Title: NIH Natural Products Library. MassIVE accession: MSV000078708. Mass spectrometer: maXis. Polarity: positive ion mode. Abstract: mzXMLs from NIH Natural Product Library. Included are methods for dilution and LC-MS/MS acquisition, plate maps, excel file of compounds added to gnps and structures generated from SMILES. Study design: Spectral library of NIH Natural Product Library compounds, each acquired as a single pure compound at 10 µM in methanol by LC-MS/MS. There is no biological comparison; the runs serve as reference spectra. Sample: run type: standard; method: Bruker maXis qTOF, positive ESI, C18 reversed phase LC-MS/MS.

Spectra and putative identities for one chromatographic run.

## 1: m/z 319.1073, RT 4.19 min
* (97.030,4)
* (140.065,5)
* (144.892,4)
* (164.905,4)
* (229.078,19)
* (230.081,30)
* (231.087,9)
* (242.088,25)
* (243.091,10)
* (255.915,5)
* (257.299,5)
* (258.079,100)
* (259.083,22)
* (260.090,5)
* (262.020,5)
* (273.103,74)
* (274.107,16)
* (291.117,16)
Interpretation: Ion C19H15N2O3+, likely [M+H]+ of C19H14N2O3; structure open. Class: Harmala alkaloids. Estimated probability 0.94.
Peak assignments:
- 97.030 C5H5O2+
- 229.078 C16H9N2+ loss of C3H6O3
- 230.081 C13H12NO3+ loss of C6H3N
- 273.103 C18H13N2O+ loss of CH2O2
- 291.117 C18H15N2O2+ loss of CO
Structure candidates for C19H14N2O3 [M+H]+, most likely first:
- COc1ccc(-c2nc(C(=O)O)cc3c2[nH]c2ccccc23)cc1 23%
- COc1cccc(-c2nc(C(=O)O)cc3c2[nH]c2ccccc23)c1 7%
- COc1ccccc1-c1nc(C(=O)O)cc2c1[nH]c1ccccc12 3%
- none of these 67%

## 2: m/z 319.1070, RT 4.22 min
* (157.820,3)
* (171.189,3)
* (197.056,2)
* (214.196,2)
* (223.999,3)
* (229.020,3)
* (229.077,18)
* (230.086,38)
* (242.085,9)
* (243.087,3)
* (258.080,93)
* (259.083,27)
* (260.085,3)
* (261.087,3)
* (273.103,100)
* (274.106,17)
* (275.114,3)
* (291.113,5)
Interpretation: Ion C19H15N2O3+, likely [M+H]+ of C19H14N2O3; structure open. Class: Harmala alkaloids. Estimated probability 0.96.
Peak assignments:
- 229.077 C16H9N2+ loss of C3H6O3
- 273.103 C18H13N2O+ loss of CH2O2
- 291.113 C18H15N2O2+ loss of CO
Structure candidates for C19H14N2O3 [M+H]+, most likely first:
- COc1ccc(-c2nc(C(=O)O)cc3c2[nH]c2ccccc23)cc1 23%
- COc1cccc(-c2nc(C(=O)O)cc3c2[nH]c2ccccc23)c1 7%
- COc1ccccc1-c1nc(C(=O)O)cc2c1[nH]c1ccccc12 3%
- none of these 67%

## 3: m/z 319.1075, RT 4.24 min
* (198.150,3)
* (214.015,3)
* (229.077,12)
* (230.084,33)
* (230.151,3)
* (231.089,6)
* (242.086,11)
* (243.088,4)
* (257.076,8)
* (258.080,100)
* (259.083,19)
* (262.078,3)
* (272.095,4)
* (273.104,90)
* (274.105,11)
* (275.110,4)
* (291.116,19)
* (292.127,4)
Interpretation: Ion C19H15N2O3+, likely [M+H]+ of C19H14N2O3; structure open. Class: Harmala alkaloids. Estimated probability 0.95.
Peak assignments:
- 229.077 C16H9N2+ loss of C3H6O3
- 273.104 C18H13N2O+ loss of CH2O2
- 291.116 C18H15N2O2+ loss of CO
Structure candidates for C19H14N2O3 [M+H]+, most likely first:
- COc1ccc(-c2nc(C(=O)O)cc3c2[nH]c2ccccc23)cc1 23%
- COc1cccc(-c2nc(C(=O)O)cc3c2[nH]c2ccccc23)c1 7%
- COc1ccccc1-c1nc(C(=O)O)cc2c1[nH]c1ccccc12 3%
- none of these 67%

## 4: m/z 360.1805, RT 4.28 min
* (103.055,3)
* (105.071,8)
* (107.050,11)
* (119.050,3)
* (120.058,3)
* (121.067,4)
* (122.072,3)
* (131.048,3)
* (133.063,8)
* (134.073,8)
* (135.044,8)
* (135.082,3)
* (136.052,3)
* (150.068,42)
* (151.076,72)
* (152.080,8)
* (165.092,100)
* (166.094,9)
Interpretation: Neutral formula C20H25NO5 ([M+H]+); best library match N-(3,4-Dimethoxyphenethyl)-2-(3,4-dimethoxyphenyl)acetamide, SMILES COc1ccc(CCNC(=O)Cc2ccc(OC)c(OC)c2)cc1OC. Compound class: Benzenoids / Benzene and substituted derivatives.
Peak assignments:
- 103.055 C8H7+
- 105.071 C8H9+
- 107.050 C7H7O+ hydroxybenzyl
- 119.050 C8H7O+
- 121.067 C8H9O+ methoxybenzyl
- 133.063 C9H9O+
- 135.044 C8H7O2+
- 135.082 C9H11O+
- 151.076 C9H11O2+ from *Cc1ccc(OC)c(OC)c1
- 165.092 C10H13O2+ from *CCc1ccc(OC)c(OC)c1

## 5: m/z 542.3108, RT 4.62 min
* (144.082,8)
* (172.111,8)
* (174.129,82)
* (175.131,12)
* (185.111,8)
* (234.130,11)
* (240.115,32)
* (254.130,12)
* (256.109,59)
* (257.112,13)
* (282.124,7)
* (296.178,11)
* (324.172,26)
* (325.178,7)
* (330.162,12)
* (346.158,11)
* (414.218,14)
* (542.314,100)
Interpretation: Ion C32H40N5O3+, likely [M+H]+ of C32H39N5O3; structure open. Class: Carboxylic acids and derivatives. Estimated probability 0.98.
Peak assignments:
- 144.082 C10H10N+
- 172.111 C12H14N+
- 174.129 C12H16N+
- 234.130 C17H16N+
- 240.115 C14H14N3O+
- 254.130 C15H16N3O+
- 256.109 C14H14N3O2+
- 282.124 C16H16N3O2+
- 296.178 C18H22N3O+
- 330.162 C21H20N3O+
- 346.158 C21H20N3O2+ loss of C11H20N2O
- 542.314 C32H40N5O3+ (precursor)

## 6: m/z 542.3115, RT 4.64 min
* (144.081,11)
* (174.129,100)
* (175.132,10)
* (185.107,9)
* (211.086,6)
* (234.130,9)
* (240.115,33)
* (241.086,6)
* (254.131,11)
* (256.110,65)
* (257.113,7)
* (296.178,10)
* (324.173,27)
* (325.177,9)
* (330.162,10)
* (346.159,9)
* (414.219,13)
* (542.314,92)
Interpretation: Ion C32H40N5O3+, likely [M+H]+ of C32H39N5O3; structure open. Class: Carboxylic acids and derivatives. Estimated probability 0.99.
Peak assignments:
- 144.081 C10H10N+
- 174.129 C12H16N+
- 185.107 C12H13N2+
- 211.086 C13H11N2O+
- 234.130 C17H16N+
- 240.115 C14H14N3O+
- 241.086 C15H13O3+
- 254.131 C15H16N3O+
- 296.178 C18H22N3O+
- 330.162 C21H20N3O+
- 346.159 C21H20N3O2+ loss of C11H20N2O
- 542.314 C32H40N5O3+ (precursor)

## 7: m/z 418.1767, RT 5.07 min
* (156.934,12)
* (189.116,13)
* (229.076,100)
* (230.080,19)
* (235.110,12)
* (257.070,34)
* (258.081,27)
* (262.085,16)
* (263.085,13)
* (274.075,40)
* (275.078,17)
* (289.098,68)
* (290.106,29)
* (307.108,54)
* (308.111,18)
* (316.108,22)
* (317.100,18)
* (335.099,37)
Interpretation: Ion C24H24N3O4+, likely [M+H]+ of C24H23N3O4; structure open. Class: Harmala alkaloids. Estimated probability 0.82.
Peak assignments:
- 229.076 C16H9N2+ loss of C8H15NO4
- 257.070 C17H9N2O+ loss of C7H15NO3
- 289.098 C18H13N2O2+ loss of C6H11NO2
- 307.108 C18H15N2O3+ loss of C6H9NO
- 316.108 C19H14N3O2+ loss of C5H10O2
Structure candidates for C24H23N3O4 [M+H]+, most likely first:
- COc1cc(-c2nc(C(=O)NCC3CCCO3)cc3c2[nH]c2ccccc23)ccc1O 38%
- none of these 62%

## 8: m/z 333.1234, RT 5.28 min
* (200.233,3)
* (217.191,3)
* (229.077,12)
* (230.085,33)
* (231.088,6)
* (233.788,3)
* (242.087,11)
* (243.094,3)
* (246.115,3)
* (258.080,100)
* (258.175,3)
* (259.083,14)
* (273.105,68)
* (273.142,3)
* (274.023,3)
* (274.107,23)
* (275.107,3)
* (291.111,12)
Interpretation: Ion C20H17N2O3+, likely [M+H]+ of C20H16N2O3; structure open. Class: Harmala alkaloids. Estimated probability 0.95.
Peak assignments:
- 229.077 C16H9N2+ loss of C4H8O3
- 273.105 C18H13N2O+ loss of C2H4O2
- 291.111 C18H15N2O2+ loss of C2H2O
Structure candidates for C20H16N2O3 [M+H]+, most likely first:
- COC(=O)c1cc2c([nH]c3ccccc32)c(-c2ccc(OC)cc2)n1 12%
- COC(=O)c1cc2c([nH]c3ccccc32)c(-c2ccccc2OC)n1 6%
- none of these 82%

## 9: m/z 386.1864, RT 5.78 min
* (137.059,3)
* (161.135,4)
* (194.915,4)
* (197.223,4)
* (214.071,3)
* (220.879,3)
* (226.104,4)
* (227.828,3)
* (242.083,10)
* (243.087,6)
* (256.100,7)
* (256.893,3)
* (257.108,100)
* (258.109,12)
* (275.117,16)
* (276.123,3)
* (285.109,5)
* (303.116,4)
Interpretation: Ion C24H24N3O2+, likely [M+H]+ of C24H23N3O2; structure open. Class: Harmala alkaloids. Estimated probability 0.96.
Peak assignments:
- 257.108 C18H13N2+ loss of C6H11NO2
- 275.117 C18H15N2O+ loss of C6H9NO
Structure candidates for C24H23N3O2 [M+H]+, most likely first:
- Cc1ccc(-c2[nH]c(C(=O)NCC3CCCO3)cc3c4ccccc4nc2-3)cc1 29%
- Cc1ccc(-c2nc(C(=O)NCC3CCCO3)cc3c2[nH]c2ccccc23)cc1 22%
- Cc1ccccc1-c1[nH]c(C(=O)NCC2CCCO2)cc2c3ccccc3nc1-2 12%
- Cc1ccccc1-c1nc(C(=O)NCC2CCCO2)cc2c1[nH]c1ccccc12 10%
- none of these 27%

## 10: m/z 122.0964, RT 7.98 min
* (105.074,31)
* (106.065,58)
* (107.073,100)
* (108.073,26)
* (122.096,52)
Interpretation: Ion C8H12N+, likely [M+H]+ of C8H11N; structure open. Estimated probability 0.96.
Peak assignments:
- 106.065 C7H8N+ loss of CH4
- 122.096 C8H12N+ (precursor)
Structure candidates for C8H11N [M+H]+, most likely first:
- N,N-Dimethylaniline, CN(C)c1ccccc1 16%
- 3,4-Dimethylaniline, Cc1ccc(N)cc1C 7%
- 2,6-Xylidine, Cc1cccc(C)c1N 6%
- 2,5-Xylidine, Cc1ccc(C)c(N)c1 5%
- 2,4-Dimethylaniline, Cc1ccc(N)c(C)c1 4%
- none of these 62%

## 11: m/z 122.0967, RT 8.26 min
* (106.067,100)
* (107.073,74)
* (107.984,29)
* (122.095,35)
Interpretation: Ion C8H12N+, likely [M+H]+ of C8H11N; structure open. Estimated probability 0.98.
Peak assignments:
- 106.067 C7H8N+ loss of CH4
Structure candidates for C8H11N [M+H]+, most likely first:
- N,N-Dimethylaniline, CN(C)c1ccccc1 49%
- 2,4,6-Trimethylpyridine, Cc1cc(C)nc(C)c1 10%
- 2-Ethyl-5-methylpyridine, CCc1ccc(C)cn1 4%
- none of these 37%

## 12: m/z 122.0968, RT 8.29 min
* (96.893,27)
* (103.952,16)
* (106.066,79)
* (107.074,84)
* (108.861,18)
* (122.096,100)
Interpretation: Ion C8H12N+, likely [M+H]+ of C8H11N; structure open. Estimated probability 0.96.
Peak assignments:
- 106.066 C7H8N+ loss of CH4
- 122.096 C8H12N+ (precursor)
Structure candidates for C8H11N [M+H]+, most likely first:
- N,N-Dimethylaniline, CN(C)c1ccccc1 35%
- 2,4,6-Trimethylpyridine, Cc1cc(C)nc(C)c1 11%
- none of these 54%
